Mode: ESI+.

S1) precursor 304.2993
91.0547 : 82 C7H7+
212.2370 : 137 C14H30N+ loss of C7H8
213.2375 : 25
226.2158 : 20
227.2182 : 9
302.2751 : 7
304.2990 : 999 C21H38N+ precursor
Best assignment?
Benzododecinium, CCCCCCCCCCCC[N+](C)(C)Cc1ccccc1 or a close isomer (C21H38N, [M]+). Confidence 0.95. RT 359 s.
Structure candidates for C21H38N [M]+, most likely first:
- Benzododecinium, CCCCCCCCCCCC[N+](C)(C)Cc1ccccc1 0.95
- other 0.05

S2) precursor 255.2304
83.0857 : 105 C6H11+ loss of C10H20O2
95.0857 : 109 C7H11+ loss of C9H20O2
97.0617 : 130
97.0997 : 260 C7H13+ loss of C9H18O2
109.1026 : 135
111.0824 : 169
125.0957 : 260 C8H13O+ loss of C8H18O
139.1107 : 223 C9H15O+ loss of C7H16O
143.1052 : 208 C8H15O2+ loss of C8H16
149.1322 : 135
153.1272 : 315 C10H17O+ loss of C6H14O
157.1231 : 149
163.0721 : 162
164.1512 : 112
169.1585 : 109 C11H21O+ loss of C5H10O
171.1750 : 115 C11H23O+ loss of C5H8O
191.0847 : 241
219.2106 : 720 C16H27+ loss of 2 H2O
220.2167 : 103
237.1866 : 125
237.2206 : 999 C16H29O+ loss of H2O
238.2250 : 166
Identity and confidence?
Composition C16H31O2+; not identified further. Confidence 0.96. RT 359 s.

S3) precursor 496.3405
104.1062 : 188 C5H14NO+
105.1096 : 13
109.1015 : 11
123.0811 : 11
125.0004 : 13
153.0950 : 11
175.1144 : 12
184.0729 : 515 C5H15NO4P+
185.0750 : 45
186.0788 : 11
193.1198 : 15
231.1238 : 11
258.1068 : 30
313.2713 : 36 C19H37O3+ loss of C5H14NO4P
417.2258 : 21
457.2959 : 14
478.3292 : 50 C24H49NO6P+ loss of H2O
479.3300 : 12
480.3134 : 12
481.3280 : 13
493.3082 : 16
496.3396 : 999 C24H51NO7P+ precursor
Best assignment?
[M+H]+ of LPC 16:0, C24H50NO7P (rule-based lipid annotation). RT 367 s.

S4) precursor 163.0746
105.0328 : 390 C7H5O+ loss of C3H6O
106.0372 : 29
163.0740 : 999 C10H11O2+ precursor
Best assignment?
Composition C10H11O2+; not identified further. Confidence 1.00. RT 377 s.
Structure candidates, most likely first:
- Allyl benzoate, C=CCOC(=O)c1ccccc1 as [M+H]+ 0.25
- Benzoylacetone, CC(=O)CC(=O)c1ccccc1 as [M+H]+ 0.11
- 3-hydroxypropyl benzoate, O=C(OCCCO)c1ccccc1 as [M+H-H2O]+ 0.06
- other 0.58

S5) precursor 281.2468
83.0888 : 156
95.0859 : 283 C7H11+ loss of C11H22O2
97.0993 : 479
109.0992 : 150
111.1162 : 615 C8H15+ loss of C10H18O2
121.1015 : 246 C9H13+ loss of C9H20O2
123.1168 : 216 C9H15+ loss of C9H18O2
137.0923 : 175
147.1155 : 216 C11H15+ loss of C7H18O2
149.0233 : 444
149.1327 : 221 C11H17+ loss of C7H16O2
150.0271 : 236
151.1113 : 243 C10H15O+ loss of C8H18O
179.1779 : 201 C13H23+ loss of C5H10O2
193.1564 : 224
207.1771 : 287
219.2117 : 214 C16H27+ loss of C2H6O2
237.2224 : 149 C16H29O+ loss of C2H4O
245.2265 : 781 C18H29+ loss of 2 H2O
263.2373 : 999 C18H31O+ loss of H2O
264.2438 : 195
281.2471 : 488 C18H33O2+ precursor
Annotation?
Composition C18H33O2+; not identified further. Likely class: Fatty Acyls. Confidence 1.00. RT 388 s.

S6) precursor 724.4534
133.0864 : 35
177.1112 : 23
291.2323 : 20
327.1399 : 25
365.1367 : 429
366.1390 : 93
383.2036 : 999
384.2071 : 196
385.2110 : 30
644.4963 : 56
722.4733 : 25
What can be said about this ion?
Unassigned. RT 389 s.

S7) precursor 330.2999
120.1015 : 77 C5H14NO2+
149.0599 : 40
240.2667 : 44 C16H34N+ loss of C3H6O3
254.2476 : 999 C16H32NO+ loss of C3H8O2
255.2507 : 179
330.2993 : 417 C19H40NO3+ precursor
What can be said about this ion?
C19H40NO3+; most likely C19H39NO3 as [M+H]+. No structure assigned. Confidence 0.99. RT 392 s.

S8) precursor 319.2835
85.1005 : 44 C6H13+
89.0260 : 23
89.0598 : 435
99.1173 : 22
107.0682 : 66
133.0857 : 285
145.0854 : 74 C7H13O3+ loss of C11H26O
151.0958 : 999 C6H15O4+ loss of C12H24
152.0992 : 40
169.1965 : 29
213.2182 : 32
257.2488 : 41 C16H33O2+ loss of C2H6O2
303.2165 : 37
319.2824 : 393 C18H39O4+ precursor
Identity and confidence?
Composition C18H39O4+; not identified further. Likely class: Organooxygen compounds. Confidence 0.99. RT 414 s.

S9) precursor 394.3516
89.0606 : 34
99.1153 : 20
133.0856 : 61
151.0987 : 21
177.1118 : 43
183.2078 : 27
195.1218 : 291 C8H19O5+ loss of C13H29N
196.1270 : 22
377.3251 : 999 C21H45O5+ loss of NH3
378.3287 : 220
394.3549 : 45 C21H48NO5+ precursor
What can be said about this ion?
C21H48NO5+; most likely C21H44O5 as [M+NH4]+. No structure assigned. Confidence 0.91. RT 423 s.
Structure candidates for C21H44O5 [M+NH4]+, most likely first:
- 2-[2-[2-(2-tridecoxyethoxy)ethoxy]ethoxy]ethanol, CCCCCCCCCCCCCOCCOCCOCCOCCO 0.26
- 2-[2-[2-[2-(11-methyldodecoxy)ethoxy]ethoxy]ethoxy]ethanol, CC(C)CCCCCCCCCCOCCOCCOCCOCCO 0.03
- other 0.71

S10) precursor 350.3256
89.0586 : 85
98.9842 : 50
107.0713 : 22
127.1465 : 50 C9H19+
133.0871 : 92
151.0956 : 999 C6H15O4+ loss of C13H29N
160.0949 : 23
183.2091 : 61 C13H27+ loss of C6H17NO4
331.2602 : 26
333.2977 : 939 C19H41O4+ loss of NH3
334.3057 : 296
335.3032 : 49
What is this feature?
C19H44NO4+; most likely C19H40O4 as [M+NH4]+. No structure assigned. Likely class: Organooxygen compounds. Confidence 0.97. RT 426 s.
Structure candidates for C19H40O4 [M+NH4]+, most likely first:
- 2-[2-(2-tridecoxyethoxy)ethoxy]ethanol, CCCCCCCCCCCCCOCCOCCOCCO 0.50
- 2-[2-[2-(11-methyldodecoxy)ethoxy]ethoxy]ethanol, CC(C)CCCCCCCCCCOCCOCCOCCO 0.08
- other 0.42

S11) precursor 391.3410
85.1017 : 11
89.0597 : 178
97.0999 : 16 C7H13+
99.1183 : 16
107.0688 : 41 C4H11O3+
113.1329 : 38 C8H17+
125.1302 : 16
133.0861 : 217
134.0922 : 10
141.1618 : 30
151.0938 : 24
155.1787 : 14 C11H23+
177.1112 : 119
195.1217 : 337 C8H19O5+ loss of C14H28
196.1236 : 52
197.2241 : 43
241.2610 : 15
285.2783 : 39 C18H37O2+ loss of C4H10O3
329.3035 : 19 C20H41O3+ loss of C2H6O2
347.3180 : 19
389.2530 : 60
391.3413 : 999
What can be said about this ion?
C22H47O5+; most likely C22H46O5 as [M+H]+. No structure assigned. Likely class: Organooxygen compounds. Confidence 0.98. RT 457 s.
Structure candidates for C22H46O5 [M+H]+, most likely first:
- 2-[2-[2-(2-tetradecoxyethoxy)ethoxy]ethoxy]ethanol, CCCCCCCCCCCCCCOCCOCCOCCOCCO 0.48
- other 0.52

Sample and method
Organism listed for the study: Homo sapiens
Acquired on: maXis
Study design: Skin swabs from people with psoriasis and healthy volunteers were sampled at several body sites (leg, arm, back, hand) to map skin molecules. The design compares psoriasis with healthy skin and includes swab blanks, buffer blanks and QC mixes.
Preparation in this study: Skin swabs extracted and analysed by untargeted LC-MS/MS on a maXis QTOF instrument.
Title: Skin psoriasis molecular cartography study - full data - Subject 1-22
